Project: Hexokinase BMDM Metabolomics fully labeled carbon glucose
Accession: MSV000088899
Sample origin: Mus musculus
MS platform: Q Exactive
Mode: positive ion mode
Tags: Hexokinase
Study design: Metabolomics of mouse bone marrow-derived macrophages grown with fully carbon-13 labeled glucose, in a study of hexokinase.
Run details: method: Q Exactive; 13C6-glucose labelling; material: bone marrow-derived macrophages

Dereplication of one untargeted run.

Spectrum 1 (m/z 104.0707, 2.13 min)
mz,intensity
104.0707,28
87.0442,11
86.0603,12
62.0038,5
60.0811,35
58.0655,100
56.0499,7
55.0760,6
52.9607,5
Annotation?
Fragment formulas: 87.0442 C4H7O2+, 86.0603 C4H8NO+, 60.0811 C3H10N+, 58.0655 C3H8N+, 56.0499 C3H6N+. C4H10NO2+; most likely C4H9NO2 as [M+H]+. No structure assigned.

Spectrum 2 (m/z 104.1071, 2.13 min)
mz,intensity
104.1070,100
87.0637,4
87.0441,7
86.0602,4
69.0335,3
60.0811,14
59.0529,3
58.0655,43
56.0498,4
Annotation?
Peaks explained: 60.0811 C3H10N+, 58.0655 C3H8N+. Composition C5H14NO+; not identified further. Class: Organonitrogen compounds.

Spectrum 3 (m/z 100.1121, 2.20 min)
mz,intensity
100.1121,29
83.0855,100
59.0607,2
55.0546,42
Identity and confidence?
Composition C6H14N+; not identified further. Class: Organonitrogen compounds.

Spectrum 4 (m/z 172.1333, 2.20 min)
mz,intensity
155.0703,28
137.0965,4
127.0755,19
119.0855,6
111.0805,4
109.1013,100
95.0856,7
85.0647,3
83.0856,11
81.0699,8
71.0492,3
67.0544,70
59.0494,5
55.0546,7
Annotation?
Fragment formulas: 127.0755 C7H11O2+, 109.1013 C8H13+, 67.0544 C5H7+. Composition C9H18NO2+; not identified further.

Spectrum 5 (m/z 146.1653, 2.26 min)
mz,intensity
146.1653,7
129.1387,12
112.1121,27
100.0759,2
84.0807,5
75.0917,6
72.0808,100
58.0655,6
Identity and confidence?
Assigned ions: 129.1387 C7H17N2+, 75.0917 C3H11N2+, 72.0808 C4H10N+, 58.0655 C3H8N+. C7H19N3, seen as [M+H]+. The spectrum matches spermidine, N(CCCN)CCCCN (MSI level 2). Compound class: Organic nitrogen compounds > Organonitrogen compounds.

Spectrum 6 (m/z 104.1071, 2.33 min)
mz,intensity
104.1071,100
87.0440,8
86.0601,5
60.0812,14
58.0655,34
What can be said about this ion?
Main product ions: 60.0812 C3H10N+, 58.0655 C3H8N+. Composition C5H14NO+; not identified further. Class: Organonitrogen compounds.

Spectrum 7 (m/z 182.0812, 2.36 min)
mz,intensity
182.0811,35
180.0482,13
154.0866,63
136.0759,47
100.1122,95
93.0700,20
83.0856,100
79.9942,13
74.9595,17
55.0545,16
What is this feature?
Assigned ions: 154.0866 C8H12NO2+, 83.0856 C6H11+. Composition C9H12NO3+; not identified further.
Possible structures for C9H11NO3 [M+H]+ (probability): Tyrosine, NC(Cc1ccc(O)cc1)C(=O)O, p=13%; CC12C(=O)N=C(O)C1C1CCC2O1, p=5%; other, p=82%

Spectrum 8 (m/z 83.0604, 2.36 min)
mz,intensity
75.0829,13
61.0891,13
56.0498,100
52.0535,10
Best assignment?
C4H7N2+; most likely C4H6N2 as [M+H]+. No structure assigned.
Possible structures for C4H6N2 [M+H]+ (probability): Fomepizole, Cc1cn[nH]c1, p=41%; 1-Methylimidazole, Cn1ccnc1, p=8%; 4-methylimidazole, Cc1cnc[nH]1, p=3%; other, p=48%

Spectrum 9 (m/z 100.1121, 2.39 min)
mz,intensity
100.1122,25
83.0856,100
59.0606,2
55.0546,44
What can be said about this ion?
Composition C6H14N+; not identified further. Class: Organonitrogen compounds.

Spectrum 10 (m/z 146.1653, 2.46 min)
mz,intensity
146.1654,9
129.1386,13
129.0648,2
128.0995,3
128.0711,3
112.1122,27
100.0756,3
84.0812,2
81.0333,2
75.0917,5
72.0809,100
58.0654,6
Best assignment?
Assigned ions: 129.1386 C7H17N2+, 75.0917 C3H11N2+, 72.0809 C4H10N+, 58.0654 C3H8N+. Level 2: spermidine | C7H19N3 | [M+H]+ | NCCCCNCCCN Regioisomers cannot be ruled out by MS2. Compound class: Organonitrogen compounds.

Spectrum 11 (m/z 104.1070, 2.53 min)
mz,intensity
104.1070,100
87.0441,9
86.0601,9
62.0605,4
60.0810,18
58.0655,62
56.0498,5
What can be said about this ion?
Peaks explained: 62.0605 C2H8NO+, 60.0810 C3H10N+, 58.0655 C3H8N+, 56.0498 C3H6N+. Composition C5H14NO+; not identified further. Class: Organonitrogen compounds.

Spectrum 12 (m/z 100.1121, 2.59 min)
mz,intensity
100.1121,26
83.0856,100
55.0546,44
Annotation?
Fragments: 83.0856 C6H11+, 55.0546 C4H7+. Composition C6H14N+; not identified further.

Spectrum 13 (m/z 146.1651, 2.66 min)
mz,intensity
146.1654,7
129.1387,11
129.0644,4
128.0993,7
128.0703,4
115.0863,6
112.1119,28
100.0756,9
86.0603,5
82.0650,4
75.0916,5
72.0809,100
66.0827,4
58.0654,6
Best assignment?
Assigned ions: 129.1387 C7H17N2+, 75.0916 C3H11N2+, 72.0809 C4H10N+, 58.0654 C3H8N+. spermidine, NCCCCNCCCN or a close isomer (C7H19N3, [M+H]+). Class: Organonitrogen compounds.
Possible structures for C7H19N3 [M+H]+ (probability): spermidine, NCCCCNCCCN, p=46%; other, p=54%

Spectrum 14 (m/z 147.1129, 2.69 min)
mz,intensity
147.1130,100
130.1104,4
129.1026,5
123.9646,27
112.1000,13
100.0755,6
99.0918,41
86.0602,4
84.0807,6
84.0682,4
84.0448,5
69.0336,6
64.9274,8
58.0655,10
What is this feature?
Fragments: 100.0755 C5H10NO+, 99.0918 C5H11N2+, 84.0807 C5H10N+, 58.0655 C3H8N+. Composition C6H15N2O2+; not identified further.

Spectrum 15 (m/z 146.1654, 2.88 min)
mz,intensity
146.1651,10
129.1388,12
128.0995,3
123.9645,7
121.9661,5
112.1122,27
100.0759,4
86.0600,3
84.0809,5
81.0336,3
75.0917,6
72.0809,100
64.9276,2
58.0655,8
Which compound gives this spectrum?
The precursor loses H3N (ammonia) to 129.1388. Neutral formula C7H19N3 ([M+H]+); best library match spermidine, SMILES NCCCCNCCCN.

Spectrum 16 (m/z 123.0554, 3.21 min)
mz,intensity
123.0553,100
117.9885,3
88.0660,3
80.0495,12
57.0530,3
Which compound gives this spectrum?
C6H7N2O+; most likely C6H6N2O as [M+H]+. No structure assigned.
Possible structures for C6H6N2O [M+H]+ (probability): Nicotinamide, NC(=O)c1cccnc1, p=48%; Isonicotinamide, NC(=O)c1ccncc1, p=10%; 4H-pyrrolo[1,2-e][1,2,5]oxadiazine, C1=NOc2cccn2C1, p=8%; other, p=34%

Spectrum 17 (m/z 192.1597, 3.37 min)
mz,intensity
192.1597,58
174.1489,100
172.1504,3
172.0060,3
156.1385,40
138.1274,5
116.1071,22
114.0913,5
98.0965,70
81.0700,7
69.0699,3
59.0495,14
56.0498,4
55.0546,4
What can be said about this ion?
Losses: H2O (water) to 174.1489, H4O2 (two waters) to 156.1385. Putatively Triisopropanolamine (C9H21NO3, [M+H]+): CC(O)CN(CC(C)O)CC(C)O

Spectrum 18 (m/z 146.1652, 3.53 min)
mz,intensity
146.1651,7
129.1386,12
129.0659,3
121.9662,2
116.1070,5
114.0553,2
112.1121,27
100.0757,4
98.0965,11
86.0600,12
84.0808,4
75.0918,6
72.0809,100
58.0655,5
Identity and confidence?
Fragment formulas: 129.1386 C7H17N2+, 75.0918 C3H11N2+, 72.0809 C4H10N+, 58.0655 C3H8N+. C7H19N3, seen as [M+H]+. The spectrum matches spermidine, NCCCCNCCCN (MSI level 2).

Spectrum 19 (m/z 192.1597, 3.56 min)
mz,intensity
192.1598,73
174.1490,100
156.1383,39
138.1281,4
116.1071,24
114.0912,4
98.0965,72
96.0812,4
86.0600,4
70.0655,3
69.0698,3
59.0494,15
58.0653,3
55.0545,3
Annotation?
Fragment formulas: 174.1490 C9H20NO2+, 156.1383 C9H18NO+, 98.0965 C6H12N+. Putatively Triisopropanolamine (C9H21NO3, [M+H]+): CC(O)CN(CC(C)O)CC(C)O

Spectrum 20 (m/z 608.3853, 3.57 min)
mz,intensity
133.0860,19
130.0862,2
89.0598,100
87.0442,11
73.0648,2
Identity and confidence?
Fragments: 133.0860 C6H13O3+, 89.0598 C4H9O2+. C26H54O14, seen as [M+NH4]+; assigned to HO-PEG13-OH, OCCOCCOCCOCCOCCOCCOCCOCCOCCOCCOCCOCCOCCO. Class: Organooxygen compounds.
Possible structures for C26H54O14 [M+NH4]+ (probability): HO-PEG13-OH, OCCOCCOCCOCCOCCOCCOCCOCCOCCOCCOCCOCCOCCO, p=96%; other, p=4%

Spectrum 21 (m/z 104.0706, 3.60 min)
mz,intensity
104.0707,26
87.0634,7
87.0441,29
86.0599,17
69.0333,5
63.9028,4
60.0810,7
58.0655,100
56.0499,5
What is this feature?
C4H10NO2+; most likely C4H9NO2 as [M+H]+. No structure assigned.

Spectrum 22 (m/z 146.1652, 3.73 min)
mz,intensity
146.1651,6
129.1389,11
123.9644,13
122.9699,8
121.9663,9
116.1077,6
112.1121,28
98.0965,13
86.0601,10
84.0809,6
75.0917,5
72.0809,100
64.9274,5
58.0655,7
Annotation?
Fragments: 129.1389 C7H17N2+, 75.0917 C3H11N2+, 72.0809 C4H10N+, 58.0655 C3H8N+. spermidine, NCCCCNCCCN or a close isomer (C7H19N3, [M+H]+). Class: Organonitrogen compounds.
Possible structures for C7H19N3 [M+H]+ (probability): spermidine, NCCCCNCCCN, p=46%; other, p=54%

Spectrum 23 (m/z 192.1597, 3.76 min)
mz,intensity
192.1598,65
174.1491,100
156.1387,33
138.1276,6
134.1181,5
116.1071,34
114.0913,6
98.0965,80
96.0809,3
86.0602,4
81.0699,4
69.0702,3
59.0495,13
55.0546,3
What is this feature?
The precursor loses H2O (water) to 174.1491, H4O2 (two waters) to 156.1387. Triisopropanolamine, C9H21NO3, [M+H]+, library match (level 2). SMILES CC(O)CN(CC(C)O)CC(C)O

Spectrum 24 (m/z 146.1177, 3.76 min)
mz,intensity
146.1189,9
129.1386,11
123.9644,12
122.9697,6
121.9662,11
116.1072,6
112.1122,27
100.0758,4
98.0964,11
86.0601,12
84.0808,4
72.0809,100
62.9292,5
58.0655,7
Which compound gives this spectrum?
Main product ions: 98.0964 C6H12N+, 86.0601 C4H8NO+, 72.0809 C4H10N+, 58.0655 C3H8N+. Composition C7H16NO2+; not identified further. Class: Carboxylic acids and derivatives.

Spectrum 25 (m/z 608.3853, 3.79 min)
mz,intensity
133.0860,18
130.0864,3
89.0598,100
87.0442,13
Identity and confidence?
C26H54O14, seen as [M+NH4]+; assigned to HO-PEG13-OH, OCCOCCOCCOCCOCCOCCOCCOCCOCCOCCOCCOCCOCCO.
Possible structures for C26H54O14 [M+NH4]+ (probability): HO-PEG13-OH, OCCOCCOCCOCCOCCOCCOCCOCCOCCOCCOCCOCCOCCO, p=96%; other, p=4%

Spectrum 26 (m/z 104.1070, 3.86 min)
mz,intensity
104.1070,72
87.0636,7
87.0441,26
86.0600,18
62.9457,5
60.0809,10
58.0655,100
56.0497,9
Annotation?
Composition C5H14NO+; not identified further. Class: Organonitrogen compounds.

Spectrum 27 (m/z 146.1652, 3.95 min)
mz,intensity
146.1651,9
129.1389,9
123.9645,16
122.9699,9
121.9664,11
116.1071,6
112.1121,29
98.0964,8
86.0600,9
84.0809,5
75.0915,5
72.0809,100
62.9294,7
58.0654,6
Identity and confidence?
Fragments: 129.1389 C7H17N2+, 72.0809 C4H10N+. spermidine, NCCCCNCCCN or a close isomer (C7H19N3, [M+H]+). Class: Organonitrogen compounds.
Possible structures for C7H19N3 [M+H]+ (probability): spermidine, NCCCCNCCCN, p=46%; other, p=54%

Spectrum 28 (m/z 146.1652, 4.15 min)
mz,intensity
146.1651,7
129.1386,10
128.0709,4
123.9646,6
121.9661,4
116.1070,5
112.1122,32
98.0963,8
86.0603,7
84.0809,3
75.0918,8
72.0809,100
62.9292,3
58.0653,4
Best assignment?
Fragment formulas: 129.1386 C7H17N2+, 75.0918 C3H11N2+, 72.0809 C4H10N+. spermidine, NCCCCNCCCN or a close isomer (C7H19N3, [M+H]+).
Possible structures for C7H19N3 [M+H]+ (probability): spermidine, NCCCCNCCCN, p=46%; other, p=54%

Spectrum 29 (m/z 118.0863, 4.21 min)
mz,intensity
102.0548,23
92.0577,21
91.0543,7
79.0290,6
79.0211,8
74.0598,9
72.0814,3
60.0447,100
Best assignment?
Main product ions: 102.0548 C4H8NO2+, 60.0447 C2H6NO+. Composition C5H12NO2+; not identified further.

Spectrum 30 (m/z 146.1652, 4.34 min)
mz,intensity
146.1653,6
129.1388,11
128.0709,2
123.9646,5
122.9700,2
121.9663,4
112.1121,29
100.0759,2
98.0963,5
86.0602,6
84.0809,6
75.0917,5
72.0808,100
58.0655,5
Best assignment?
C7H19N3, seen as [M+H]+. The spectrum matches spermidine, NCCCCNCCCN (MSI level 2). Class: Organic nitrogen compounds > Organonitrogen compounds.
